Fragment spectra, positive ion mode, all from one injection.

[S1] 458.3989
119.0852 9 C9H11+
135.1176 16 C10H15+
147.1169 9 C11H15+
149.1331 7 C11H17+
161.1327 8 C12H17+
173.1331 9 C13H17+
175.1481 11 C13H19+
191.1791 23 C14H23+
215.1783 7
231.2103 13 C17H27+
367.2975 7
423.3639 100 C30H47O+ (H2O + NH3 lost)
441.3727 28 C30H49O2+ (NH3 lost)
458.4006 38 C30H52NO2+ precursor
ID: C30H52NO2+; most likely C30H48O2 as [M+NH4]+. No structure assigned. Confidence 0.96. Observed at 255 s.

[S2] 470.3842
71.0893 2
95.0856 5 C7H11+
99.0844 3
121.0971 2
133.1006 2
173.1162 14
173.1308 6
217.0185 3
263.2359 1
337.2741 36 C21H37O3+
337.3010 5
435.3474 100 C27H47O4+ (H2O + NH3 lost)
435.3756 10
470.3808 15 C27H52NO5+ precursor
ID: Head-group and chain ions give diacylglycerol: DG 6:0_18:2, C27H48O5, [M+NH4]+. Chain lengths come from the fragments; sn-positions and double-bond positions are open. Observed at 256 s.

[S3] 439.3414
71.0884 6
97.1021 6 C7H13+
123.1180 5 C9H15+
149.1346 9
315.3058 22 C23H39+
317.3208 6 C23H41+
333.3174 23 C23H41O+
351.3257 40 C23H43O2+ (C3H4O3 lost)
361.3143 12
377.3429 6 C25H45O2+ (CH2O3 lost)
379.3224 15 C24H43O3+ (C2H4O2 lost)
395.3524 11 C25H47O3+ (CO2 lost)
421.3336 5 C26H45O4+ (H2O lost)
439.3401 100 C26H47O5+ precursor
ID: Ion formula C26H47O5+; adduct and structure open. Confidence 0.93. Observed at 240 s.

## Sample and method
Organism: Rattus norvegicus
Method: QTOF positive mode
Material: mammary gland fat pad
Title: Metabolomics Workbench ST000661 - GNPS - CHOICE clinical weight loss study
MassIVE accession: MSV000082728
